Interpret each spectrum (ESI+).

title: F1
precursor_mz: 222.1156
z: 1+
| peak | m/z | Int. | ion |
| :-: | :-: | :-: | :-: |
| 1 | 83.0861 | 999 | C6H11+ |
| 2 | 205.0893 | 285 | C9H17O3S+ |
| 3 | 55.0549 | 256 | C4H7+ |
| 4 | 101.0965 | 185 | C6H13O+ |
| 5 | 105.0008 | 72 | C3H5O2S+ |
| 6 | 222.1132 | 50 |  |
| 7 | 159.1181 | 30 |  |
| 8 | 175.9847 | 27 |  |
| 9 | 50.0253 | 24 |  |
| 10 | 114.8682 | 24 |  |
| 11 | 65.0059 | 23 |  |
| 12 | 82.0914 | 23 |  |
$$$$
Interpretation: The ion is C9H20NO3S+. Retention time: 397 s.

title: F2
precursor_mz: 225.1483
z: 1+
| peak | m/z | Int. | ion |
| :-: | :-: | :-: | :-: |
| 1 | 123.1170 | 999 | C9H15+ |
| 2 | 85.0290 | 940 | C4H5O2+ |
| 3 | 207.1382 | 391 | C13H19O2+ |
| 4 | 149.0961 | 161 | C10H13O+ |
| 5 | 81.0704 | 142 | C6H9+ |
| 6 | 225.1485 | 135 | C13H21O3+ precursor |
| 7 | 109.1015 | 130 | C8H13+ |
| 8 | 143.0188 | 122 |  |
| 9 | 201.9930 | 115 |  |
| 10 | 201.9737 | 99 |  |
| 11 | 95.0859 | 93 | C7H11+ |
| 12 | 125.0599 | 79 | C7H9O2+ |
| 13 | 189.1273 | 77 | C13H17O+ |
| 14 | 157.9825 | 75 |  |
$$$$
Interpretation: The ion is C13H21O3+. Retention time: 445 s.

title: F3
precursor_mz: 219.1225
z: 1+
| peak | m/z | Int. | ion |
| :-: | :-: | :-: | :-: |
| 1 | 71.0498 | 999 | C4H7O+ |
| 2 | 165.0911 | 912 | C10H13O2+ |
| 3 | 183.1017 | 903 | C10H15O3+ |
| 4 | 137.0961 | 589 | C9H13O+ |
| 5 | 123.0807 | 577 | C8H11O+ |
| 6 | 113.0600 | 407 | C6H9O2+ |
| 7 | 87.0446 | 297 | C4H7O2+ |
| 8 | 115.0393 | 269 | C5H7O3+ |
| 9 | 147.0806 | 251 | C10H11O+ |
| 10 | 119.0859 | 227 | C9H11+ |
| 11 | 172.9430 | 208 |  |
| 12 | 105.0702 | 184 | C8H9+ |
| 13 | 85.0654 | 176 | C5H9O+ |
| 14 | 93.0703 | 165 | C7H9+ |
$$$$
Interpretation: Ion C10H19O5+, likely [M+H]+ of C10H18O5; structure open. Retention time: 388 s.

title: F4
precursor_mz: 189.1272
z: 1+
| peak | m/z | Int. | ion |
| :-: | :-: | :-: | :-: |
| 1 | 189.1274 | 999 | C13H17O+ precursor |
| 2 | 171.1168 | 391 | C13H15+ |
| 3 | 166.0292 | 127 |  |
| 4 | 156.0934 | 101 | C12H12+• |
| 5 | 148.0185 | 94 |  |
| 6 | 145.1009 | 90 | C11H13+ |
| 7 | 147.1169 | 78 | C11H15+ |
| 8 | 159.1167 | 69 | C12H15+ |
| 9 | 119.0858 | 46 | C9H11+ |
| 10 | 147.0804 | 41 | C10H11O+ |
| 11 | 121.9729 | 39 |  |
| 12 | 174.1041 | 35 |  |
| 13 | 69.0453 | 28 |  |
| 14 | 88.9530 | 25 |  |
$$$$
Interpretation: The ion is C13H17O+. Retention time: 445 s.

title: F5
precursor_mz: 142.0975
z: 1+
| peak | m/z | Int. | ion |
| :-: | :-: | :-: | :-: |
| 1 | 59.0611 | 999 | C2H7N2+ |
| 2 | 60.0451 | 391 | C2H6NO+ |
| 3 | 101.0714 | 350 | C4H9N2O+ |
| 4 | 142.0975 | 149 | C6H12N3O+ precursor |
| 5 | 100.0874 | 147 | C4H10N3+ |
| 6 | 135.0531 | 33 |  |
| 7 | 133.1166 | 29 |  |
$$$$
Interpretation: The ion is C6H12N3O+. Likely class: Carboxylic acids and derivatives. Retention time: 418 s.

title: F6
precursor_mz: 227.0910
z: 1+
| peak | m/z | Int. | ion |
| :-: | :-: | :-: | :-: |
| 1 | 83.0497 | 999 | C5H7O+ |
| 2 | 227.0913 | 699 | C11H15O5+ precursor |
| 3 | 81.0341 | 597 | C5H5O+ |
| 4 | 109.0288 | 365 | C6H5O2+ |
| 5 | 55.0549 | 203 | C4H7+ |
| 6 | 69.0340 | 132 | C4H5O+ |
| 7 | 208.9436 | 120 |  |
| 8 | 101.0600 | 114 | C5H9O2+ |
| 9 | 133.1008 | 80 |  |
| 10 | 97.0288 | 80 | C5H5O2+ |
| 11 | 127.0391 | 70 | C6H7O3+ |
| 12 | 203.9381 | 70 |  |
| 13 | 151.1119 | 51 |  |
| 14 | 99.0445 | 48 | C5H7O2+ |
$$$$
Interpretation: The ion is C11H15O5+. Retention time: 421 s.

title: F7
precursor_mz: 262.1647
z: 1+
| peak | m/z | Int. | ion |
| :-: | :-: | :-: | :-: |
| 1 | 184.1333 | 999 | C10H18NO2+ |
| 2 | 262.1650 | 577 | C12H24NO5+ precursor |
| 3 | 226.1437 | 194 | C12H20NO3+ |
| 4 | 244.1542 | 106 | C12H22NO4+ |
| 5 | 88.0398 | 101 | C3H6NO2+ |
| 6 | 182.1542 | 85 | C11H20NO+ |
| 7 | 219.7860 | 85 |  |
| 8 | 197.9917 | 62 |  |
| 9 | 86.0771 | 53 |  |
| 10 | 208.1322 | 53 |  |
| 11 | 79.9235 | 51 |  |
| 12 | 139.0309 | 45 |  |
$$$$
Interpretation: Ion C12H24NO5+, likely [M+H]+ of C12H23NO5; structure open. Retention time: 387 s.

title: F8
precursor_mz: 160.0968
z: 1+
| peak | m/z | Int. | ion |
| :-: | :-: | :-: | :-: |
| 1 | 57.0706 | 999 | C4H9+ |
| 2 | 72.0815 | 314 | C4H10N+ |
| 3 | 76.0400 | 266 | C2H6NO2+ |
| 4 | 114.0917 | 161 | C6H12NO+ |
| 5 | 113.9641 | 152 |  |
| 6 | 85.0653 | 106 | C5H9O+ |
| 7 | 118.0867 | 99 | C5H12NO2+ |
| 8 | 55.9350 | 76 |  |
| 9 | 79.0185 | 73 | C5H3O+ |
| 10 | 128.9511 | 69 |  |
| 11 | 136.9460 | 62 |  |
| 12 | 142.0868 | 61 | C7H12NO2+ |
| 13 | 131.9747 | 60 |  |
| 14 | 129.9512 | 58 |  |
$$$$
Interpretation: Ion C7H14NO3+, likely [M+H]+ of C7H13NO3; structure open. Likely class: Carboxylic acids and derivatives. Retention time: 409 s.
Possible structures for C7H13NO3 [M+H]+ (probability): 0.28 Gly-C5:0, CCCCC(=O)NCC(=O)O; 0.15 Isovalerylglycine, CC(C)CC(=O)NCC(=O)O; 0.05 2-methylbutyrylglycine, CCC(C)C(=O)NCC(=O)O; 0.52 none of these

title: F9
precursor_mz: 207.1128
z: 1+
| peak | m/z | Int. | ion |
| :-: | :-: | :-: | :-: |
| 1 | 207.1128 | 999 | C11H15N2O2+ precursor |
| 2 | 120.0811 | 715 | C8H10N+ |
| 3 | 161.1075 | 216 | C10H13N2+ |
| 4 | 166.0863 | 116 | C9H12NO2+ |
| 5 | 131.0494 | 113 | C9H7O+ |
| 6 | 149.0599 | 106 | C9H9O2+ |
| 7 | 98.9759 | 34 |  |
| 8 | 158.9965 | 33 |  |
| 9 | 115.9643 | 30 |  |
| 10 | 103.0544 | 29 | C8H7+ |
| 11 | 71.0497 | 24 |  |
| 12 | 189.1275 | 18 |  |
| 13 | 105.1258 | 18 |  |
| 14 | 108.9076 | 18 |  |
$$$$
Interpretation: Ion C11H15N2O2+, likely [M+H]+ of C11H14N2O2; structure open. Retention time: 388 s.
Possible structures for C11H14N2O2 [M+H]+ (probability): 0.20 CC(=N)NC(Cc1ccccc1)C(=O)O (in silico); 0.80 none of these

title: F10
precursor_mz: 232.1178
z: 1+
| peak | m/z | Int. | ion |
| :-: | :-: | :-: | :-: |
| 1 | 151.0755 | 999 | C9H11O2+ |
| 2 | 179.0706 | 750 | C10H11O3+ |
| 3 | 197.0809 | 444 | C10H13O4+ |
| 4 | 215.0918 | 149 | C10H15O5+ |
| 5 | 123.0806 | 141 | C8H11O+ |
| 6 | 174.1274 | 136 |  |
| 7 | 208.9120 | 107 |  |
| 8 | 105.0704 | 90 | C8H9+ |
| 9 | 169.0858 | 85 | C9H13O3+ |
| 10 | 191.0321 | 80 |  |
| 11 | 179.9547 | 78 |  |
| 12 | 114.9839 | 76 |  |
| 13 | 176.9839 | 66 |  |
| 14 | 94.9751 | 64 |  |
$$$$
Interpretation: The ion is C10H18NO5+. This ion alone may not settle the call. Retention time: 410 s.

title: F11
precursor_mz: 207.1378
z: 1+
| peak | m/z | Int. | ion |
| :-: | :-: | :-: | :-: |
| 1 | 207.1379 | 999 | C13H19O2+ precursor |
| 2 | 123.1171 | 735 | C9H15+ |
| 3 | 85.0290 | 724 | C4H5O2+ |
| 4 | 149.0962 | 262 | C10H13O+ |
| 5 | 147.1169 | 232 | C11H15+ |
| 6 | 109.1016 | 196 | C8H13+ |
| 7 | 189.1277 | 150 | C13H17O+ |
| 8 | 95.0860 | 136 | C7H11+ |
| 9 | 119.0857 | 111 | C9H11+ |
| 10 | 115.9644 | 102 |  |
| 11 | 165.1272 | 95 | C11H17O+ |
| 12 | 121.1015 | 93 | C9H13+ |
| 13 | 125.0600 | 91 | C7H9O2+ |
| 14 | 145.1013 | 70 | C11H13+ |
$$$$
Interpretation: The ion is C13H19O2+. Retention time: 444 s.

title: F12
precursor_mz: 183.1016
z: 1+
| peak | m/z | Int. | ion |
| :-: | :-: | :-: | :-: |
| 1 | 123.0807 | 999 | C8H11O+ |
| 2 | 113.9640 | 891 |  |
| 3 | 165.0910 | 676 | C10H13O2+ |
| 4 | 137.0962 | 619 | C9H13O+ |
| 5 | 183.1017 | 568 | C10H15O3+ precursor |
| 6 | 141.9587 | 324 |  |
| 7 | 87.0446 | 249 | C4H7O2+ |
| 8 | 159.9692 | 207 |  |
| 9 | 119.0858 | 193 | C9H11+ |
| 10 | 97.9693 | 192 |  |
| 11 | 131.9744 | 181 |  |
| 12 | 147.0805 | 149 | C10H11O+ |
| 13 | 93.0704 | 138 | C7H9+ |
| 14 | 67.0549 | 133 | C5H7+ |
$$$$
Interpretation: The ion is C10H15O3+. Retention time: 387 s.

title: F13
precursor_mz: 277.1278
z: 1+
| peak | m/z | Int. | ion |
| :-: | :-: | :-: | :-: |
| 1 | 71.0862 | 999 | C5H11+ |
| 2 | 99.0809 | 679 | C6H11O+ |
| 3 | 115.0392 | 138 | C5H7O3+ |
| 4 | 133.0497 | 91 | C5H9O4+ |
| 5 | 259.1170 | 88 |  |
| 6 | 218.8202 | 84 |  |
| 7 | 118.0948 | 70 |  |
| 8 | 226.8595 | 68 |  |
| 9 | 82.8743 | 60 |  |
| 10 | 55.0263 | 51 |  |
$$$$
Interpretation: The ion is C12H21O7+. Retention time: 446 s.

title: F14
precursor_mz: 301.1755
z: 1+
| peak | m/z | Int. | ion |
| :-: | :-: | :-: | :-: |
| 1 | 301.1758 | 999 | C14H25N2O5+ precursor |
| 2 | 59.0611 | 881 | C2H7N2+ |
| 3 | 283.1652 | 647 | C14H23N2O4+ |
| 4 | 108.0448 | 500 | C6H6NO+ |
| 5 | 109.0288 | 325 | C6H5O2+ |
| 6 | 99.0808 | 257 | C6H11O+ |
| 7 | 167.0816 | 215 | C8H11N2O2+ |
| 8 | 71.0862 | 174 | C5H11+ |
| 9 | 185.0921 | 114 | C8H13N2O3+ |
| 10 | 85.0402 | 67 | C3H5N2O+ |
| 11 | 269.9940 | 62 |  |
| 12 | 219.8940 | 58 |  |
| 13 | 99.0558 | 55 | C4H7N2O+ |
| 14 | 69.0601 | 55 |  |
$$$$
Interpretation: Ion formula probably C14H25N2O5+. Retention time: 413 s.
Possible structures for C14H24N2O5 [M+H]+ (probability): 0.17 CC(C)(CN1CCCN(CC(C)(C)C(=O)O)C1=O)C(=O)O; 0.83 none of these

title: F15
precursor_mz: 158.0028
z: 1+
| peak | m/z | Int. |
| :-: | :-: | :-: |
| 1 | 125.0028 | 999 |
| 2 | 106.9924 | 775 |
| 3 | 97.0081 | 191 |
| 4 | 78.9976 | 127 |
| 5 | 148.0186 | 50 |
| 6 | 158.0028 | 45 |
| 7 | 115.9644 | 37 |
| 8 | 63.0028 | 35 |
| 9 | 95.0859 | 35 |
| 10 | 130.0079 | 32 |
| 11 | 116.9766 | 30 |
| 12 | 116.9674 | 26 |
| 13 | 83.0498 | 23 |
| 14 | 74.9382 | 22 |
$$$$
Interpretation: No confident match or formula. Retention time: 442 s.

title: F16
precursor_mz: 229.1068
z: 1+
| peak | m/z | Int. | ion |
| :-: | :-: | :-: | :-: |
| 1 | 229.1070 | 999 | C11H17O5+ precursor |
| 2 | 81.0341 | 836 | C5H5O+ |
| 3 | 109.0287 | 736 | C6H5O2+ |
| 4 | 85.0653 | 410 | C5H9O+ |
| 5 | 57.0706 | 395 | C4H9+ |
| 6 | 69.0341 | 291 | C4H5O+ |
| 7 | 127.0391 | 136 | C6H7O3+ |
| 8 | 97.0288 | 106 | C5H5O2+ |
| 9 | 99.0445 | 98 | C5H7O2+ |
| 10 | 53.0392 | 54 | C4H5+ |
| 11 | 103.0758 | 47 | C5H11O2+ |
| 12 | 163.9403 | 44 |  |
| 13 | 85.0289 | 24 |  |
| 14 | 71.0497 | 24 |  |
$$$$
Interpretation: The ion is C11H17O5+. Retention time: 431 s.
Possible structures for C11H20O7 [M+H-2H2O]+ (probability): 0.08 CC(C)CC(=O)OC1C(O)C(O)C(O)C(O)C1O (in silico); 0.03 CCC(C)C(=O)OC1C(O)C(O)C(O)C(O)C1O (in silico); 0.89 none of these

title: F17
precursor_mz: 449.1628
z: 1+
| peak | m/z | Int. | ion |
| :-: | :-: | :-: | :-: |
| 1 | 449.1629 | 999 | C17H30NaO12+ precursor |
| 2 | 287.1100 | 433 | C11H20NaO7+ |
| 3 | 269.0992 | 273 |  |
| 4 | 203.0524 | 153 | C6H12NaO6+ |
| 5 | 185.0425 | 46 | C6H10NaO5+ |
| 6 | 219.8359 | 30 |  |
| 7 | 399.4331 | 25 |  |
| 8 | 165.9598 | 24 |  |
| 9 | 405.3124 | 22 |  |
| 10 | 409.1899 | 22 |  |
| 11 | 228.2817 | 21 |  |
| 12 | 329.6982 | 21 |  |
$$$$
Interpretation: Ion C17H30NaO12+, likely [M+Na]+ of C17H30O12; structure open. Retention time: 438 s.
Possible structures for C17H30O12 [M+Na]+ (probability): 0.04 CC(C)CC(=O)OC1C(CO)OC(OC2(CO)OC(CO)C(O)C2O)C(O)C1O; 0.03 CC(C)CC(=O)OC1C(OC2(CO)OC(CO)C(O)C2O)OC(CO)C(O)C1O; 0.03 beta-Fructofuranosyl 4-O-(2-methylbutanoyl)-glucopyranoside, CCC(C)C(=O)OC1C(CO)OC(OC2(CO)OC(CO)C(O)C2O)C(O)C1O; 0.90 none of these

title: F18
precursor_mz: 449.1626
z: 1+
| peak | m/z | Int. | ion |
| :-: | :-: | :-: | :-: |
| 1 | 449.1630 | 999 | C17H30NaO12+ precursor |
| 2 | 287.1102 | 841 | C11H20NaO7+ |
| 3 | 203.0526 | 441 | C6H12NaO6+ |
| 4 | 185.0422 | 233 | C6H10NaO5+ |
| 5 | 269.0999 | 42 | C11H18NaO6+ |
| 6 | 218.0826 | 32 |  |
| 7 | 191.0739 | 25 |  |
| 8 | 156.8626 | 24 |  |
| 9 | 164.2021 | 24 |  |
| 10 | 401.4371 | 21 |  |
| 11 | 184.9661 | 20 |  |
| 12 | 257.9583 | 20 |  |
| 13 | 142.0747 | 19 |  |
$$$$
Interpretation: Ion C17H30NaO12+, likely [M+Na]+ of C17H30O12; structure open. Retention time: 417 s.
Possible structures for C17H30O12 [M+Na]+ (probability): 0.04 CC(C)CC(=O)OC1C(CO)OC(OC2(CO)OC(CO)C(O)C2O)C(O)C1O; 0.03 CC(C)CC(=O)OC1C(OC2(CO)OC(CO)C(O)C2O)OC(CO)C(O)C1O; 0.03 beta-Fructofuranosyl 4-O-(2-methylbutanoyl)-glucopyranoside, CCC(C)C(=O)OC1C(CO)OC(OC2(CO)OC(CO)C(O)C2O)C(O)C1O; 0.90 none of these

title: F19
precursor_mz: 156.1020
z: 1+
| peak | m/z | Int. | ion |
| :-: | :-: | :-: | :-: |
| 1 | 115.0757 | 999 | C6H11O2+ |
| 2 | 69.0705 | 766 | C5H9+ |
| 3 | 73.0654 | 552 | C4H9O+ |
| 4 | 97.0652 | 373 | C6H9O+ |
| 5 | 113.9640 | 216 |  |
| 6 | 156.1017 | 138 | C8H14NO2+ precursor |
| 7 | 88.0236 | 117 |  |
| 8 | 72.9377 | 110 |  |
| 9 | 114.9643 | 106 |  |
| 10 | 79.0184 | 94 | C5H3O+ |
| 11 | 132.9583 | 88 |  |
| 12 | 132.9822 | 83 |  |
| 13 | 90.9483 | 79 |  |
| 14 | 73.9382 | 63 |  |
$$$$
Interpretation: The ion is C8H14NO2+. Retention time: 409 s.

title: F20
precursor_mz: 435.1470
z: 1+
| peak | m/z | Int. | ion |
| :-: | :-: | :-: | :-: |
| 1 | 435.1473 | 999 | C16H28NaO12+ precursor |
| 2 | 273.0943 | 675 | C10H18NaO7+ |
| 3 | 203.0526 | 186 | C6H12NaO6+ |
| 4 | 255.0835 | 132 |  |
| 5 | 185.0423 | 126 | C6H10NaO5+ |
| 6 | 349.7303 | 15 |  |
| 7 | 77.9398 | 14 |  |
| 8 | 227.2241 | 13 |  |
| 9 | 242.2446 | 13 |  |
| 10 | 233.8798 | 13 |  |
$$$$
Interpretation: Ion C16H28NaO12+, likely [M+Na]+ of C16H28O12; structure open. Retention time: 394 s.
Possible structures for C16H28O12 [M+Na]+ (probability): 0.05 CCCC(=O)OCC1OC(OC2(CO)OC(CO)C(O)C2O)C(O)C(O)C1O; 0.03 CC(C)C(=O)OCC1OC(OC2(CO)OC(CO)C(O)C2O)C(O)C(O)C1O; 0.03 CC(C)C(=O)OCC1(OC2OC(CO)C(O)C(O)C2O)OC(CO)C(O)C1O; 0.89 none of these

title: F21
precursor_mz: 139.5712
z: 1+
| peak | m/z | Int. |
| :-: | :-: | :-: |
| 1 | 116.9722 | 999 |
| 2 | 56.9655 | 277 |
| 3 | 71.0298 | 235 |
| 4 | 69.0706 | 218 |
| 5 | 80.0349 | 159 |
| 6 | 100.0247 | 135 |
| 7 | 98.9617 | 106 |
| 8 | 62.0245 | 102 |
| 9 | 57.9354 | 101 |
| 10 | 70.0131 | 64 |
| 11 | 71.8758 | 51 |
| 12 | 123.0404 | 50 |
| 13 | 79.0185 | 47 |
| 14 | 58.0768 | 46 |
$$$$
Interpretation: Not annotated. Retention time: 412 s.

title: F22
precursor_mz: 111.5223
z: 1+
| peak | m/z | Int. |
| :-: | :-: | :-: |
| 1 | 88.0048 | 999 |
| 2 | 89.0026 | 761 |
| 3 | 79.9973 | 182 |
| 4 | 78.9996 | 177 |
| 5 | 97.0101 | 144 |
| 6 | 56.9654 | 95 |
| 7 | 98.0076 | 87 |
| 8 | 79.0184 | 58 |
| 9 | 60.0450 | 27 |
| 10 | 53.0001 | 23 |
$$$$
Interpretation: Not annotated. Retention time: 444 s.

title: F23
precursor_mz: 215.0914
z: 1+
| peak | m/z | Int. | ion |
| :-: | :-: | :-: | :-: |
| 1 | 151.0755 | 999 | C9H11O2+ |
| 2 | 179.0704 | 378 | C10H11O3+ |
| 3 | 123.0806 | 250 | C8H11O+ |
| 4 | 197.0807 | 95 | C10H13O4+ |
| 5 | 127.0392 | 85 | C6H7O3+ |
| 6 | 133.0647 | 77 | C9H9O+ |
| 7 | 137.0596 | 68 | C8H9O2+ |
| 8 | 105.0702 | 63 | C8H9+ |
| 9 | 85.0290 | 59 | C4H5O2+ |
| 10 | 109.0651 | 51 | C7H9O+ |
| 11 | 139.1117 | 47 |  |
| 12 | 169.0861 | 45 | C9H13O3+ |
| 13 | 83.0499 | 42 | C5H7O+ |
| 14 | 156.1383 | 36 |  |
$$$$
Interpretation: Ion C10H15O5+, likely [M+H]+ of C10H14O5; structure open. Retention time: 413 s.

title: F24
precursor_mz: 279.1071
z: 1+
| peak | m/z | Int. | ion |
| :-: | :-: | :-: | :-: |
| 1 | 83.0498 | 999 | C5H7O+ |
| 2 | 214.9229 | 236 |  |
| 3 | 55.0550 | 186 | C4H7+ |
| 4 | 213.9227 | 175 |  |
| 5 | 149.0233 | 145 | C8H5O3+ |
| 6 | 115.0392 | 87 | C5H7O3+ |
| 7 | 133.0496 | 70 | C5H9O4+ |
| 8 | 231.9329 | 56 |  |
| 9 | 218.0415 | 54 |  |
| 10 | 237.9396 | 47 |  |
| 11 | 219.0766 | 42 |  |
| 12 | 255.8802 | 40 |  |
| 13 | 232.9334 | 39 |  |
| 14 | 184.9119 | 35 |  |
$$$$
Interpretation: Ion C11H19O8+, likely [M+H]+ of C11H18O8; structure open. Retention time: 439 s.
Possible structures for C11H18O8 [M+H]+ (probability): 0.21 CC=C(C)C(=O)OC(=O)C(O)C(O)C(O)C(O)CO; 0.79 none of these

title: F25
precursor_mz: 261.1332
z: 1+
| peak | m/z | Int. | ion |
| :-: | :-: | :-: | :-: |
| 1 | 99.0809 | 999 | C6H11O+ |
| 2 | 83.0497 | 990 | C5H7O+ |
| 3 | 71.0862 | 648 | C5H11+ |
| 4 | 127.0393 | 219 | C6H7O3+ |
| 5 | 55.0549 | 154 | C4H7+ |
| 6 | 69.0341 | 144 | C4H5O+ |
| 7 | 261.1331 | 95 | C12H21O6+ precursor |
| 8 | 97.0288 | 69 | C5H5O2+ |
| 9 | 101.0599 | 64 | C5H9O2+ |
| 10 | 85.0289 | 57 | C4H5O2+ |
| 11 | 237.9083 | 57 |  |
| 12 | 61.0290 | 54 | C2H5O2+ |
| 13 | 240.0752 | 46 |  |
| 14 | 125.0235 | 43 | C6H5O3+ |
$$$$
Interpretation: Ion formula probably C12H21O6+. Retention time: 441 s.

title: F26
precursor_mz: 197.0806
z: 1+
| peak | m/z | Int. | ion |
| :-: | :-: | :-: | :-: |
| 1 | 151.0755 | 999 | C9H11O2+ |
| 2 | 123.0806 | 331 | C8H11O+ |
| 3 | 179.0703 | 295 | C10H11O3+ |
| 4 | 155.9745 | 214 |  |
| 5 | 130.9668 | 148 |  |
| 6 | 173.9851 | 143 |  |
| 7 | 148.9773 | 137 |  |
| 8 | 137.0597 | 132 | C8H9O2+ |
| 9 | 105.0703 | 116 | C8H9+ |
| 10 | 111.9847 | 112 |  |
| 11 | 133.0652 | 99 | C9H9O+ |
| 12 | 179.1068 | 96 |  |
| 13 | 95.0859 | 90 | C7H11+ |
| 14 | 133.1012 | 88 |  |
$$$$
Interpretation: The ion is C10H13O4+. Retention time: 413 s.

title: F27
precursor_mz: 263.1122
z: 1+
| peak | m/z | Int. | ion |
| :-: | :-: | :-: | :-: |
| 1 | 57.0706 | 999 | C4H9+ |
| 2 | 85.0654 | 683 | C5H9O+ |
| 3 | 85.0289 | 277 | C4H5O2+ |
| 4 | 236.9906 | 185 |  |
| 5 | 261.0274 | 182 |  |
| 6 | 176.9693 | 182 |  |
| 7 | 233.0681 | 176 |  |
| 8 | 97.0287 | 165 | C5H5O2+ |
| 9 | 127.0389 | 156 | C6H7O3+ |
| 10 | 83.0497 | 151 | C5H7O+ |
| 11 | 188.9693 | 127 |  |
| 12 | 69.0340 | 114 | C4H5O+ |
| 13 | 145.0494 | 98 | C6H9O4+ |
| 14 | 203.0568 | 91 |  |
$$$$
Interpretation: The ion is C11H19O7+. Retention time: 432 s.

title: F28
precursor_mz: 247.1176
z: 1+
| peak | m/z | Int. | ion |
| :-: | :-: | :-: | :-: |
| 1 | 85.0654 | 999 | C5H9O+ |
| 2 | 57.0706 | 708 | C4H9+ |
| 3 | 127.0391 | 195 | C6H7O3+ |
| 4 | 60.0450 | 140 |  |
| 5 | 69.0342 | 111 | C4H5O+ |
| 6 | 172.0967 | 106 |  |
| 7 | 247.1174 | 99 | C11H19O6+ precursor |
| 8 | 85.0290 | 95 | C4H5O2+ |
| 9 | 61.0291 | 82 | C2H5O2+ |
| 10 | 97.0288 | 77 | C5H5O2+ |
| 11 | 144.1021 | 62 |  |
| 12 | 223.9184 | 55 |  |
| 13 | 229.1183 | 55 |  |
| 14 | 169.0859 | 46 | C9H13O3+ |
$$$$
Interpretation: The ion is C11H19O6+. Retention time: 401 s.

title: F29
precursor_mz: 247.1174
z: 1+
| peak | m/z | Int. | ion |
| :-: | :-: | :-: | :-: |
| 1 | 85.0654 | 999 | C5H9O+ |
| 2 | 57.0706 | 880 | C4H9+ |
| 3 | 127.0392 | 279 | C6H7O3+ |
| 4 | 85.0290 | 230 | C4H5O2+ |
| 5 | 69.0341 | 201 | C4H5O+ |
| 6 | 229.1068 | 187 | C11H17O5+ |
| 7 | 109.0288 | 184 | C6H5O2+ |
| 8 | 81.0341 | 170 | C5H5O+ |
| 9 | 97.0291 | 134 | C5H5O2+ |
| 10 | 103.0756 | 108 | C5H11O2+ |
| 11 | 211.1326 | 103 |  |
| 12 | 99.0444 | 83 | C5H7O2+ |
| 13 | 223.9187 | 60 |  |
| 14 | 175.1113 | 60 |  |
$$$$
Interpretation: The ion is C11H19O6+. Retention time: 445 s.

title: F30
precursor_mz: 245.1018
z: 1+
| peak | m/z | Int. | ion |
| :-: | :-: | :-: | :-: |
| 1 | 83.0497 | 999 | C5H7O+ |
| 2 | 101.0601 | 200 | C5H9O2+ |
| 3 | 55.0549 | 186 |  |
| 4 | 178.0818 | 112 |  |
| 5 | 85.0290 | 100 | C4H5O2+ |
| 6 | 227.0913 | 92 |  |
| 7 | 81.0341 | 82 | C5H5O+ |
| 8 | 69.0341 | 66 | C4H5O+ |
| 9 | 109.0287 | 65 | C6H5O2+ |
| 10 | 97.0289 | 64 | C5H5O2+ |
| 11 | 221.9311 | 55 |  |
| 12 | 245.1021 | 50 | C11H17O6+ precursor |
| 13 | 127.0390 | 42 | C6H7O3+ |
| 14 | 57.0706 | 35 |  |
$$$$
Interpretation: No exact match. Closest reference: 2-methyl-3-[(2S,3R,4S,5S,6R)-3,4,5-trihydroxy-6-(hydroxymethyl)oxan-2-yl]oxypyran-4-one, Cc1occc(=O)c1OC1OC(CO)C(O)C(O)C1O ([M+H]+ 289.0918), shifted by -43.9898 (-CO2). Ion C11H17O6+, neutral C11H16O6. The formula is firmer than the structure. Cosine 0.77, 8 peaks. Retention time: 424 s.

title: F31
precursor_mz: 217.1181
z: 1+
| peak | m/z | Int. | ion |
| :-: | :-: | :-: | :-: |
| 1 | 142.0863 | 999 | C7H12NO2+ |
| 2 | 114.0917 | 403 | C6H12NO+ |
| 3 | 57.0706 | 380 | C4H9+ |
| 4 | 85.0653 | 377 | C5H9O+ |
| 5 | 133.0610 | 265 | C4H9N2O3+ |
| 6 | 86.0970 | 247 | C5H12N+ |
| 7 | 84.9603 | 198 |  |
| 8 | 76.0400 | 142 | C2H6NO2+ |
| 9 | 176.0137 | 98 |  |
| 10 | 135.0804 | 78 |  |
| 11 | 199.0957 | 70 |  |
| 12 | 148.0187 | 68 |  |
| 13 | 166.0288 | 65 |  |
| 14 | 153.0912 | 53 |  |
$$$$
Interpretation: Ion C9H17N2O4+, likely [M+H]+ of C9H16N2O4; structure open. Likely class: Carboxylic acids and derivatives. Retention time: 408 s.

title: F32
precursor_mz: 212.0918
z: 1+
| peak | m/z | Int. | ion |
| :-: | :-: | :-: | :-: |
| 1 | 166.0863 | 999 | C9H12NO2+ |
| 2 | 212.0916 | 714 | C10H14NO4+ precursor |
| 3 | 120.0810 | 603 | C8H10N+ |
| 4 | 138.0914 | 456 | C8H12NO+ |
| 5 | 194.0813 | 394 | C10H12NO3+ |
| 6 | 148.0758 | 132 | C9H10NO+ |
| 7 | 88.9532 | 87 |  |
| 8 | 184.0966 | 79 | C9H14NO3+ |
| 9 | 148.0274 | 72 |  |
| 10 | 96.0811 | 65 | C6H10N+ |
| 11 | 113.9641 | 47 |  |
| 12 | 70.0755 | 45 |  |
| 13 | 144.9577 | 44 |  |
| 14 | 107.1190 | 44 |  |
$$$$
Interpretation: Ion C10H14NO4+, likely [M+H]+ of C10H13NO4; structure open. Retention time: 436 s.

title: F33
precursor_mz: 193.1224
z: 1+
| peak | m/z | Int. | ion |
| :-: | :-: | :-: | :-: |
| 1 | 133.1013 | 999 | C10H13+ |
| 2 | 193.1223 | 603 | C12H17O2+ precursor |
| 3 | 107.9603 | 343 |  |
| 4 | 147.1170 | 341 | C11H15+ |
| 5 | 129.0199 | 329 |  |
| 6 | 57.0706 | 314 | C4H9+ |
| 7 | 175.1117 | 303 | C12H15O+ |
| 8 | 165.1274 | 295 | C11H17O+ |
| 9 | 143.0189 | 216 |  |
| 10 | 105.0702 | 212 | C8H9+ |
| 11 | 119.0858 | 206 | C9H11+ |
| 12 | 157.1012 | 169 | C12H13+ |
| 13 | 59.0498 | 158 | C3H7O+ |
| 14 | 85.0652 | 148 | C5H9O+ |
$$$$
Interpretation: The ion is C12H17O2+. Retention time: 452 s.
Possible structures for C12H16O2 [M+H]+ (probability): 0.19 6,9-bis(ethenyl)-1-oxaspiro[4.4]nonan-2-one, C=CC1CCC(C=C)C12CCC(=O)O2; 0.07 7-methyl-9-oxatricyclo[6.3.1.01,5]dodec-7-en-10-one, CC1=C2CC3(CCCC3C1)CC(=O)O2; 0.74 none of these

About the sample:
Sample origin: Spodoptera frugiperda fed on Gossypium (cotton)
Mass spectrometer: Q Exactive
Preparation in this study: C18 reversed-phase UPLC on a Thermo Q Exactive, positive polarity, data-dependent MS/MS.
Material: larval faeces
Method: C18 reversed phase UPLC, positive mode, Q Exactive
Project: Massive Cotton pos gutcontent faeces
Accession: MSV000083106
